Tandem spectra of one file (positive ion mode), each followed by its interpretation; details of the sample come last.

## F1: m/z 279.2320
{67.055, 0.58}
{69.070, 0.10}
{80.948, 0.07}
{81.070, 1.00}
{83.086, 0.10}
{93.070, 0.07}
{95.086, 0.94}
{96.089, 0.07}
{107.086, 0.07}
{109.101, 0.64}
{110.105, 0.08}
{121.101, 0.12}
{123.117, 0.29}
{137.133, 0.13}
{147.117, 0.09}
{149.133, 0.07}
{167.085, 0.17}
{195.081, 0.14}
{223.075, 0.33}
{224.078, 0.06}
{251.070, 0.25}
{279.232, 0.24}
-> The ion is C18H31O2+. Likely class: Fatty Acyls. Eluted at 5.4 min.
Peak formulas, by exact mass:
  67.055: C5H7+
  69.070: C5H9+
  81.070: C6H9+
  83.086: C6H11+
  93.070: C7H9+
  95.086: C7H11+
  107.086: C8H11+
  109.101: C8H13+
  121.101: C9H13+
  123.117: C9H15+
  137.133: C10H17+
  147.117: C11H15+
  149.133: C11H17+
  279.232: precursor

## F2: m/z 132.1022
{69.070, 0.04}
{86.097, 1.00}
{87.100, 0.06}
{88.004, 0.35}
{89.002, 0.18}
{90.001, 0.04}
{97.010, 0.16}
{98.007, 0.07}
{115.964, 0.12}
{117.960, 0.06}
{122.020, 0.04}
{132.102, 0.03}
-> Ion C6H14NO2+, likely [M+H]+ of C6H13NO2; structure open. Likely class: Carboxylic acids and derivatives. Eluted at 5.5 min.
Structure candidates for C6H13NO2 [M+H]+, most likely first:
  Leucine, CC(C)CC(N)C(=O)O: 0.13
  Isoleucine, CCC(C)C(N)C(=O)O: 0.06
  Norleucine, CCCCC(N)C(=O)O: 0.04
  not listed: 0.77
Peak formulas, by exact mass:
  69.070: C5H9+
  86.097: C5H12N+
  132.102: precursor

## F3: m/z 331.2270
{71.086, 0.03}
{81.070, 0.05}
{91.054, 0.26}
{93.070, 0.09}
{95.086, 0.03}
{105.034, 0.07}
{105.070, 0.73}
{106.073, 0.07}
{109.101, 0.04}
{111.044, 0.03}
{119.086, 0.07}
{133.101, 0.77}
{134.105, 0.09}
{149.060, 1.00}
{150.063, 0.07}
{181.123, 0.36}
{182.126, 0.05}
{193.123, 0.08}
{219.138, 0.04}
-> The ion is C21H31O3+. Eluted at 5.3 min.
Peak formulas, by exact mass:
  81.070: C6H9+
  91.054: C7H7+
  93.070: C7H9+
  105.034: C7H5O+
  105.070: C8H9+
  119.086: C9H11+
  133.101: C10H13+
  149.060: C9H9O2+
  181.123: C11H17O2+
  193.123: C12H17O2+

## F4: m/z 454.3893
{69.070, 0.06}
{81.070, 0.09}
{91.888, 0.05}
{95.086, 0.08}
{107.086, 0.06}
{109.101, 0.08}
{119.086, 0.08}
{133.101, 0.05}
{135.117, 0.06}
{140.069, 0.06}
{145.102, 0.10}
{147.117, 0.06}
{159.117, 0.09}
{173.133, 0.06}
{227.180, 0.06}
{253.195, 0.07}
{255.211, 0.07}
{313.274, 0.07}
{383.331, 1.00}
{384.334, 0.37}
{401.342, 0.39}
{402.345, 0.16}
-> [M+NH4]+ of C27H48O4: 5beta-cholestane-3alpha,7alpha,12alpha,26-tetrol, CC(CO)CCCC(C)C1CCC2C3C(O)CC4CC(O)CCC4(C)C3CC(O)C12C, or an isomer much like it. Likely class: Steroids and steroid derivatives. Eluted at 5.2 min.
Structure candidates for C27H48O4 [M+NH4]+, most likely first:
  5beta-cholestane-3alpha,7alpha,12alpha,26-tetrol, CC(CO)CCCC(C)C1CCC2C3C(O)CC4CC(O)CCC4(C)C3CC(O)C12C: 0.41
  5beta-Cholestane-3alpha,7alpha,12alpha,23-tetrol, CC(C)CC(O)CC(C)C1CCC2C3C(O)CC4CC(O)CCC4(C)C3CC(O)C12C: 0.05
  Cholestane-3,7,12,25-tetrol, CC(CCCC(C)(C)O)C1CCC2C3C(O)CC4CC(O)CCC4(C)C3CC(O)C12C: 0.04
  5alpha-Cholestane-3alpha,7alpha,16alpha,26-tetrol, CC(CO)CCCC(C)C1C(O)CC2C3C(O)CC4CC(O)CCC4(C)C3CCC21C: 0.04
  5beta-cholestane-3alpha,7alpha,12alpha,24-tetrol, CC(C)C(O)CCC(C)C1CCC2C3C(O)CC4CC(O)CCC4(C)C3CC(O)C12C: 0.03
  not listed: 0.43
Peak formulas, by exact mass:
  69.070: C5H9+
  81.070: C6H9+
  95.086: C7H11+
  107.086: C8H11+
  109.101: C8H13+
  119.086: C9H11+
  133.101: C10H13+
  135.117: C10H15+
  145.102: C11H13+
  147.117: C11H15+
  159.117: C12H15+
  173.133: C13H17+
  227.180: C17H23+
  313.274: C19H37O3+
  383.331: C27H43O+
  401.342: C27H45O2+

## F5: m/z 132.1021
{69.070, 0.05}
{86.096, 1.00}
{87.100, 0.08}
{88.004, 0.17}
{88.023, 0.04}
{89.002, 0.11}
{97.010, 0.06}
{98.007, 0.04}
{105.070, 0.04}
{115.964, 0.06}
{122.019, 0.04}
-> Ion C6H14NO2+, likely [M+H]+ of C6H13NO2; structure open. Likely class: Carboxylic acids and derivatives. Eluted at 5.1 min.
Structure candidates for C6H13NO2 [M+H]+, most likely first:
  Leucine, CC(C)CC(N)C(=O)O: 0.13
  Isoleucine, CCC(C)C(N)C(=O)O: 0.06
  Norleucine, CCCCC(N)C(=O)O: 0.04
  not listed: 0.77
Peak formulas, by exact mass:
  69.070: C5H9+
  86.096: C5H12N+

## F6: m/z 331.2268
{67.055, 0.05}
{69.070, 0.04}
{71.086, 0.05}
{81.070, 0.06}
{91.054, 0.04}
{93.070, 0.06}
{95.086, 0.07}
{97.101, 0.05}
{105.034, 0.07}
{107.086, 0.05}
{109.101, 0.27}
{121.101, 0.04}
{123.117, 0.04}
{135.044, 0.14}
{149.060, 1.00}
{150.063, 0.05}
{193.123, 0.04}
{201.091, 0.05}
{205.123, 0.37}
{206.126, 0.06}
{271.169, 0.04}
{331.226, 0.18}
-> The ion is C21H31O3+. Eluted at 5.7 min.
Peak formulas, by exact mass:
  67.055: C5H7+
  69.070: C5H9+
  71.086: C5H11+
  81.070: C6H9+
  91.054: C7H7+
  93.070: C7H9+
  95.086: C7H11+
  97.101: C7H13+
  105.034: C7H5O+
  107.086: C8H11+
  109.101: C8H13+
  135.044: C8H7O2+
  149.060: C9H9O2+
  201.091: C13H13O2+
  205.123: C13H17O2+
  331.226: precursor

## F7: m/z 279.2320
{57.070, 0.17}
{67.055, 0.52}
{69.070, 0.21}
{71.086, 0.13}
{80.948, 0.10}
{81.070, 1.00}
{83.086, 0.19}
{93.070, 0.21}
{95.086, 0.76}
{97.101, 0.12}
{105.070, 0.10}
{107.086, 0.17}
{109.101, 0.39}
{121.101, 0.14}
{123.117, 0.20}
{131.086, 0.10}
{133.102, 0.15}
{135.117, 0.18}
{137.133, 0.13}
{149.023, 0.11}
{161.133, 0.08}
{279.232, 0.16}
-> The ion is C18H31O2+. Likely class: Fatty Acyls. Eluted at 5.2 min.
Peak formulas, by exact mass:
  57.070: C4H9+
  67.055: C5H7+
  69.070: C5H9+
  71.086: C5H11+
  81.070: C6H9+
  83.086: C6H11+
  93.070: C7H9+
  95.086: C7H11+
  97.101: C7H13+
  105.070: C8H9+
  107.086: C8H11+
  109.101: C8H13+
  121.101: C9H13+
  123.117: C9H15+
  131.086: C10H11+
  133.102: C10H13+
  135.117: C10H15+
  137.133: C10H17+
  161.133: C12H17+
  279.232: precursor

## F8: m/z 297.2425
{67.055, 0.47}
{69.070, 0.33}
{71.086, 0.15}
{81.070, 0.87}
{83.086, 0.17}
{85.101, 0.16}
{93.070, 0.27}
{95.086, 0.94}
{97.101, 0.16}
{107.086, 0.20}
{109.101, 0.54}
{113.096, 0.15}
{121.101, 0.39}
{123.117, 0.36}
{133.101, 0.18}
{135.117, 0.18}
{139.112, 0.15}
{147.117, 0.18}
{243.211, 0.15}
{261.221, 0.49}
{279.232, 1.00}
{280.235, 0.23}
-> The ion is C18H33O3+. Eluted at 5.7 min.
Peak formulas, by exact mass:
  67.055: C5H7+
  69.070: C5H9+
  71.086: C5H11+
  81.070: C6H9+
  83.086: C6H11+
  85.101: C6H13+
  93.070: C7H9+
  95.086: C7H11+
  97.101: C7H13+
  107.086: C8H11+
  109.101: C8H13+
  113.096: C7H13O+
  121.101: C9H13+
  123.117: C9H15+
  133.101: C10H13+
  135.117: C10H15+
  139.112: C9H15O+
  147.117: C11H15+
  243.211: C18H27+
  261.221: C18H29O+
  279.232: C18H31O2+
